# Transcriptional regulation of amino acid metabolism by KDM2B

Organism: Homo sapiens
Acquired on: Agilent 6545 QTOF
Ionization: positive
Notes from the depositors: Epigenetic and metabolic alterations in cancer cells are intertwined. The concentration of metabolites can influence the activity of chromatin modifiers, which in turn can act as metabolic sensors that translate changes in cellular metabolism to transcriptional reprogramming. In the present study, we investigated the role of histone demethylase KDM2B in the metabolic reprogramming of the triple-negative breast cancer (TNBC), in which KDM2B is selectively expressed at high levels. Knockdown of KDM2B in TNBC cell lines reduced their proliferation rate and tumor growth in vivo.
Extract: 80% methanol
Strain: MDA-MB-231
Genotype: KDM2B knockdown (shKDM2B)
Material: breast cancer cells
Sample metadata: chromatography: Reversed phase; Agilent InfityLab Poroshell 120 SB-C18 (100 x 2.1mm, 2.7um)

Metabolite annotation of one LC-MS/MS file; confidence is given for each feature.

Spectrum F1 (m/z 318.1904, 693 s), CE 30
+++ over 33%: 113.0601 [C6H9O2+] 97.0653 [C6H9O+] 99.0452 [C5H7O2+] 111.0809 [C7H11O+] 123.0815 [C8H11O+] 88.0762 [C4H10NO+] 95.0862 [C7H11+] 121.1010 [C9H13+] 115.0763 [C6H11O2+] 109.1013 [C8H13+]
Interpretation: Composition C15H28NO6+; not identified further. Estimated probability 0.90.

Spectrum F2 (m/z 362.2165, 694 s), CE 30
+++ over 33%: 101.0602 [C5H9O2+] 127.0757 [C7H11O2+] 97.0653 [C6H9O+] 99.0442 [C5H7O2+] 125.0965 [C8H13O+] 113.0601 [C6H9O2+] 167.1067 [C10H15O2+] 107.0858 [C8H11+] 109.0656 [C7H9O+] 58.0659
Interpretation: Composition C17H32NO7+; not identified further. Estimated probability 0.98.

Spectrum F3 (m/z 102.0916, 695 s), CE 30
+++ over 33%: 74.0971 [C4H12N+] 58.0659 [C3H8N+]
++ 8 to 33%: 72.0817 [C4H10N+]
+ up to 8%: 57.0709 [C4H9+] 85.0287 87.0688
Interpretation: Composition C5H12NO+; not identified further. Estimated probability 0.94.

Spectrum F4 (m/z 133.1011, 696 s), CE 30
+++ over 33%: 105.0705 [C8H9+] 133.1010 [precursor]
++ 8 to 33%: 88.0222 56.9432 104.9633
+ up to 8%: 93.0706 [C7H9+] 106.0735 74.9537 86.0969 118.9436
Interpretation: Composition C10H13+; not identified further. Estimated probability 0.99.

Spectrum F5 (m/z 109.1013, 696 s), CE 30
+++ over 33%: 67.0551 [C5H7+] 109.1012 [precursor]
++ 8 to 33%: 81.0707 [C6H9+] 70.9721
+ up to 8%: 107.0858 65.0394 [C5H5+]
Interpretation: Composition C8H13+; not identified further. Estimated probability 0.99.

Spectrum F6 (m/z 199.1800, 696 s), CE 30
+++ over 33%: 74.0971 [C4H12N+] 199.1807 [precursor] 100.0759 [C5H10NO+]
++ 8 to 33%: 73.0402 [C2H5N2O+] 69.0706 [C5H9+] 83.0861 [C6H11+] 81.0706 [C6H9+]
+ up to 8%: 72.0451 [C3H6NO+] 111.1175 [C8H15+] 95.0862 [C7H11+]
Interpretation: Ion C11H23N2O+, likely [M+H]+ of C11H22N2O; structure open. Estimated probability 0.91.
Ranked candidates for C11H22N2O [M+H]+: 10% 3-cyclohexyl-1,1-diethylurea, CCN(CC)C(=O)NC1CCCCC1; 90% not listed

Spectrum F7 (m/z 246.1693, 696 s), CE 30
+++ over 33%: 95.0862 [C7H11+] 83.0861 [C6H11+] 193.1237 [C12H17O2+] 109.1024 [C8H13+] 228.2324 155.1058 215.1293 [C11H19O4+] 147.1176 [C11H15+] 217.9550 137.0963 [C9H13O+]
Interpretation: Composition C12H24NO4+; not identified further. Estimated probability 0.94.

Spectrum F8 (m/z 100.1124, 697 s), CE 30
+++ over 33%: 83.0861 [C6H11+] 55.0552 [C4H7+]
++ 8 to 33%: 58.0299 69.0342 72.0451 82.0656 56.0502 [C3H6N+]
+ up to 8%: 71.0498 59.0497 97.0426
Interpretation: Composition C6H14N+; not identified further. Estimated probability 0.97.

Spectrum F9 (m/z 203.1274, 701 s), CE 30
+++ over 33%: 125.0965 [C8H13O+] 97.1016 [C7H13+]
++ 8 to 33%: 203.1283 [precursor] 107.0858 [C8H11+] 135.0802 [C9H11O+] 83.0862 [C6H11+] 153.0917 [C9H13O2+] 55.0551 [C4H7+] 157.1224 [C9H17O2+]
+ up to 8%: 95.0167
Interpretation: Composition C10H19O4+; not identified further. May be an in-source fragment. Estimated probability 1.00.

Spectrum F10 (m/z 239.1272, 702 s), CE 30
+++ over 33%: 163.0751 [C10H11O2+] 105.0337 [C7H5O+] 89.0604 [C4H9O2+] 59.0502 [C3H7O+]
++ 8 to 33%: 109.1013 [C8H13+] 95.0862 [C7H11+] 123.0815 [C8H11O+] 147.1159 133.0864 [C6H13O3+] 81.0706 [C6H9+]
Interpretation: Ion C13H19O4+, likely [M+H]+ of C13H18O4; structure open. Estimated probability 0.92.

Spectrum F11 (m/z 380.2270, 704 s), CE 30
+++ over 33%: 97.0654 [C6H9O+] 99.0452 [C5H7O2+] 101.0602 [C5H9O2+] 113.0601 [C6H9O2+]
++ 8 to 33%: 123.0815 [C8H11O+] 354.8428 59.0502 [C3H7O+] 140.1440 95.0862 [C7H11+] 340.8182
Interpretation: Composition C17H34NO8+; not identified further. Estimated probability 0.95.

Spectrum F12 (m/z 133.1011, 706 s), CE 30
+++ over 33%: 105.0705 [C8H9+] 133.1010 [precursor]
++ 8 to 33%: 88.0222 104.9642
+ up to 8%: 93.0707 [C7H9+] 56.9431 106.0735 74.9537 90.9480 86.0969
Interpretation: Composition C10H13+; not identified further. Estimated probability 0.99.

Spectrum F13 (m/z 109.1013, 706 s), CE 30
+++ over 33%: 109.1014 [precursor] 67.0551 [C5H7+] 81.0707 [C6H9+]
++ 8 to 33%: 80.0502 69.0706 [C5H9+] 70.9296
+ up to 8%: 55.0555
Interpretation: Composition C8H13+; not identified further. Estimated probability 1.00.

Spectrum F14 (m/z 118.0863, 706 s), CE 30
+++ over 33%: 72.0817 [C4H10N+] 118.0870 [precursor] 91.0552 84.9605
++ 8 to 33%: 55.0551 [C4H7+] 104.9643 86.0969 57.0708 [C4H9+] 58.0659 [C3H8N+] 56.9431
Interpretation: Composition C5H12NO2+; not identified further. Estimated probability 1.00.

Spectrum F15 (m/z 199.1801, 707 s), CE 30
+++ over 33%: 74.0970 [C4H12N+] 199.1807 [precursor] 100.0758 [C5H10NO+]
++ 8 to 33%: 73.0407 [C2H5N2O+] 83.0861 [C6H11+] 69.0707 [C5H9+]
+ up to 8%: 72.0451 [C3H6NO+] 106.9640 123.0815 95.0862 [C7H11+]
Interpretation: Ion C11H23N2O+, likely [M+H]+ of C11H22N2O; structure open. Estimated probability 0.91.
Ranked candidates for C11H22N2O [M+H]+: 10% 3-cyclohexyl-1,1-diethylurea, CCN(CC)C(=O)NC1CCCCC1; 90% not listed

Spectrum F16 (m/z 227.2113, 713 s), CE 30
+++ over 33%: 73.0402 [C2H5N2O+] 227.2122 [precursor]
++ 8 to 33%: 166.1600 [C11H20N+] 149.1316 212.1641 61.0406 97.1016 [C7H13+]
+ up to 8%: 83.0861 [C6H11+] 69.0708 [C5H9+] 81.0706 [C6H9+]
Interpretation: Ion formula probably C13H27N2O+. Estimated probability 0.63.

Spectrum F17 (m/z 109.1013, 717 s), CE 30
+++ over 33%: 109.1012 [precursor] 67.0551 [C5H7+]
++ 8 to 33%: 81.0706 [C6H9+] 55.0551 [C4H7+]
+ up to 8%: 80.0509 79.0549 [C6H7+]
Interpretation: Composition C8H13+; not identified further. Estimated probability 1.00.

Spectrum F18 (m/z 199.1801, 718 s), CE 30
+++ over 33%: 74.0971 [C4H12N+] 199.1807 [precursor] 73.0408 [C2H5N2O+]
++ 8 to 33%: 100.0759 [C5H10NO+] 83.0860 [C6H11+] 69.0707 [C5H9+] 111.1173 [C8H15+] 72.0454 [C3H6NO+]
+ up to 8%: 81.0706 [C6H9+] 121.1010 [C9H13+]
Interpretation: Ion C11H23N2O+, likely [M+H]+ of C11H22N2O; structure open. Estimated probability 0.91.
Ranked candidates for C11H22N2O [M+H]+: 10% 3-cyclohexyl-1,1-diethylurea, CCN(CC)C(=O)NC1CCCCC1; 90% not listed

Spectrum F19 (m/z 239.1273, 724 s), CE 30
+++ over 33%: 163.0751 [C10H11O2+] 59.0502 [C3H7O+] 105.0336 [C7H5O+]
++ 8 to 33%: 123.0814 [C8H11O+] 89.0604 [C4H9O2+]
+ up to 8%: 57.0345 [C3H5O+] 121.1022 [C9H13+] 81.0706 [C6H9+] 83.0861 [C6H11+] 95.0862 [C7H11+]
Interpretation: Ion C13H19O4+, likely [M+H]+ of C13H18O4; structure open. Estimated probability 0.96.
Ranked candidates for C13H18O4 [M+H]+: 10% 1-(2-hydroxypropoxy)propan-2-yl benzoate, CC(O)COCC(C)OC(=O)c1ccccc1; 90% not listed

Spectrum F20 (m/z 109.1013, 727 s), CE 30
+++ over 33%: 109.1011 [precursor] 67.0552 [C5H7+] 81.0706 [C6H9+]
++ 8 to 33%: 71.0527 79.0549 [C6H7+] 52.0236 53.0394 [C4H5+]
Interpretation: Composition C8H13+; not identified further. Estimated probability 1.00.

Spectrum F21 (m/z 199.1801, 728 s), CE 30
+++ over 33%: 74.0971 [C4H12N+] 199.1807 [precursor] 100.0760 [C5H10NO+]
++ 8 to 33%: 73.0402 [C2H5N2O+] 69.0707 [C5H9+] 83.0862 [C6H11+] 111.1175 [C8H15+]
+ up to 8%: 72.0451 [C3H6NO+] 81.0706 [C6H9+] 107.0858 [C8H11+]
Interpretation: Ion C11H23N2O+, likely [M+H]+ of C11H22N2O; structure open. Estimated probability 0.90.
Ranked candidates for C11H22N2O [M+H]+: 10% 3-cyclohexyl-1,1-diethylurea, CCN(CC)C(=O)NC1CCCCC1; 90% not listed

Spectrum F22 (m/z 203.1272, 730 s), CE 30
+++ over 33%: 83.0862 [C6H11+] 111.0810 [C7H11O+] 189.1120 [C9H17O4+] 139.0754 [C8H11O2+]
++ 8 to 33%: 157.0869 [C8H13O3+] 143.1076 [C8H15O2+] 171.1030 [C9H15O3+] 55.0551 [C4H7+] 95.0167 69.0706 [C5H9+]
Interpretation: Ion C10H19O4+, likely [M+H]+ of C10H18O4; structure open. Class: Fatty Acyls. Estimated probability 0.96.
Ranked candidates for C10H18O4 [M+H]+: 18% 8-ethoxy-8-oxooctanoic acid, CCOC(=O)CCCCCCC(=O)O; 13% Dimethyl suberate, COC(=O)CCCCCCC(=O)OC; 9% Sebacic acid, O=C(O)CCCCCCCCC(=O)O; 8% COC(=O)CCCCCCCC(=O)O; 52% not listed

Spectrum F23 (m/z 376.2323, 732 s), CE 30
+++ over 33%: 213.1490 [C12H21O3+] 97.0653 [C6H9O+] 58.0659 140.1440 88.0762 99.0452 [C5H7O2+] 95.0862 [C7H11+]
++ 8 to 33%: 115.0763 [C6H11O2+] 113.0601 [C6H9O2+] 123.0815 [C8H11O+]
Interpretation: Composition C18H34NO7+; not identified further. Estimated probability 0.91.

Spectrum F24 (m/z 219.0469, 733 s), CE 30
+++ over 33%: 141.0006 [C6H5O2S+] 219.0483 [precursor]
++ 8 to 33%: 53.0394 [C4H5+] 95.0501 [C6H7O+] 137.1069 105.0449
+ up to 8%: 189.1119 83.0861 77.0396 [C6H5+ phenyl] 73.0656
Interpretation: [M+H]+ of C12H10O2S: Diphenylsulfone, O=S(=O)(c1ccccc1)c1ccccc1. Class: Benzene and substituted derivatives. Estimated probability 0.90.
Ranked candidates for C12H10O2S [M+H]+: 90% Diphenylsulfone, O=S(=O)(c1ccccc1)c1ccccc1; 10% not listed

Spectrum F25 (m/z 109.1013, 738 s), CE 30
+++ over 33%: 109.1014 [precursor] 67.0552 [C5H7+]
++ 8 to 33%: 81.0706 [C6H9+] 79.0556 55.0555
Interpretation: Composition C8H13+; not identified further. Estimated probability 1.00.

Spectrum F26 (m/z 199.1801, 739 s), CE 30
+++ over 33%: 74.0971 [C4H12N+] 199.1807 [precursor]
++ 8 to 33%: 100.0760 [C5H10NO+] 73.0402 [C2H5N2O+] 83.0861 [C6H11+] 69.0708 [C5H9+] 72.0451 [C3H6NO+] 121.1010 [C9H13+] 81.0706 [C6H9+] 111.1175 [C8H15+]
Interpretation: Ion C11H23N2O+, likely [M+H]+ of C11H22N2O; structure open. Estimated probability 0.90.
Ranked candidates for C11H22N2O [M+H]+: 10% 3-cyclohexyl-1,1-diethylurea, CCN(CC)C(=O)NC1CCCCC1; 90% not listed

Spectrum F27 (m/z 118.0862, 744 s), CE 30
+++ over 33%: 72.0817 [C4H10N+] 84.9605 118.0870 [precursor] 91.0552
++ 8 to 33%: 104.9643 57.0708 [C4H9+] 55.0551 [C4H7+] 86.0969
+ up to 8%: 59.0738 72.9384
Interpretation: Composition C5H12NO2+; not identified further. Estimated probability 1.00.

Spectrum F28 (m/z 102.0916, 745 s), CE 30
+++ over 33%: 74.0970 [C4H12N+] 58.0659 [C3H8N+]
++ 8 to 33%: 72.0816 [C4H10N+]
+ up to 8%: 57.0708 [C4H9+] 55.0551 [C4H7+]
Interpretation: Composition C5H12NO+; not identified further. Estimated probability 0.94.

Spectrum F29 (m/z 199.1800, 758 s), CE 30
+++ over 33%: 74.0975 [C4H12N+] 199.1807 [precursor] 73.0406 [C2H5N2O+] 100.0766 [C5H10NO+]
++ 8 to 33%: 83.0859 [C6H11+] 69.0706 [C5H9+] 81.0706 [C6H9+] 111.1175 [C8H15+] 121.1022 [C9H13+] 163.1483
Interpretation: Ion C11H23N2O+, likely [M+H]+ of C11H22N2O; structure open. Estimated probability 0.91.
Ranked candidates for C11H22N2O [M+H]+: 10% 3-cyclohexyl-1,1-diethylurea, CCN(CC)C(=O)NC1CCCCC1; 90% not listed

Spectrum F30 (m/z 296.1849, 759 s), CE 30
+++ over 33%: 100.0758 123.0815 [C8H11O+]
++ 8 to 33%: 97.0653 [C6H9O+] 109.1013 [C8H13+] 72.0451 107.0858 [C8H11+] 125.0965 [C8H13O+] 113.0601 [C6H9O2+] 121.1010 [C9H13+] 111.0809 [C7H11O+]
Interpretation: Composition C16H26NO4+; not identified further. Estimated probability 1.00.

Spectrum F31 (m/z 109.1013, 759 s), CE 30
+++ over 33%: 67.0551 [C5H7+] 109.1010 [precursor] 81.0706 [C6H9+]
++ 8 to 33%: 79.0549 [C6H7+]
Interpretation: Composition C8H13+; not identified further. Estimated probability 1.00.

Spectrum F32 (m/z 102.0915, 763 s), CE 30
+++ over 33%: 74.0971 [C4H12N+] 58.0659 [C3H8N+]
++ 8 to 33%: 72.0817 [C4H10N+]
+ up to 8%: 57.0708 [C4H9+] 87.0688
Interpretation: Composition C5H12NO+; not identified further. Estimated probability 0.94.

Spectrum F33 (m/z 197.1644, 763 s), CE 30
+++ over 33%: 197.1646 [precursor] 154.1590 [C10H20N+] 137.1327 [C10H17+]
++ 8 to 33%: 73.0407 [C2H5N2O+] 95.0862 [C7H11+] 132.9583 104.9644 81.0706 [C6H9+] 150.9699 123.0804 [C8H11O+]
Interpretation: Ion C11H21N2O+, likely [M+H]+ of C11H20N2O; structure open. Estimated probability 0.93.

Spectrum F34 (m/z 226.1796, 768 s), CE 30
+++ over 33%: 226.1795 [precursor] 180.1746 [C12H22N+] 163.1483 [C12H19+] 95.0861 [C7H11+]
++ 8 to 33%: 81.0704 [C6H9+] 83.0863 [C6H11+] 121.1019 [C9H13+] 57.0708 [C4H9+] 107.0858 [C8H11+] 73.0401
Interpretation: Composition C13H24NO2+; not identified further. Estimated probability 1.00.
Ranked candidates: 9% 13-amino-13-oxotridecanoic acid, NC(=O)CCCCCCCCCCCC(=O)O as [M+H-H2O]+ (in silico); 3% azacyclotetradecane-2,14-dione, O=C1CCCCCCCCCCCC(=O)N1 as [M+H]+; 3% 12-(methylamino)-12-oxododecanoic acid, CNC(=O)CCCCCCCCCCC(=O)O as [M+H-H2O]+; 85% not listed

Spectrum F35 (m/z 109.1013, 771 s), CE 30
+++ over 33%: 67.0552 [C5H7+] 109.1012 [precursor] 81.0706 [C6H9+]
++ 8 to 33%: 79.0549 [C6H7+] 95.0168
Interpretation: Composition C8H13+; not identified further. Estimated probability 1.00.

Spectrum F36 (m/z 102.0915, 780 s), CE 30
+++ over 33%: 74.0970 [C4H12N+] 58.0659 [C3H8N+]
++ 8 to 33%: 72.0817 [C4H10N+]
+ up to 8%: 57.0708 [C4H9+] 87.0688
Interpretation: Composition C5H12NO+; not identified further. Estimated probability 0.94.

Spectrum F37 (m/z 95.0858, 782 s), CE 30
+++ over 33%: 95.0861 [precursor] 67.0551 [C5H7+]
++ 8 to 33%: 93.0707 55.0551 [C4H7+] 72.0358
+ up to 8%: 68.0503
Interpretation: Composition C7H11+; not identified further. Estimated probability 0.99.

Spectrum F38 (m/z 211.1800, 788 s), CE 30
+++ over 33%: 211.1802 [precursor] 151.1484 [C11H19+]
++ 8 to 33%: 95.0861 [C7H11+] 109.1022 [C8H13+] 73.0407 [C2H5N2O+] 168.1747 [C11H22N+] 127.0863 [C6H11N2O+] 113.0598 135.1170 [C10H15+] 83.0860 [C6H11+]
Interpretation: Ion C12H23N2O+, likely [M+H]+ of C12H22N2O; structure open. Estimated probability 0.92.
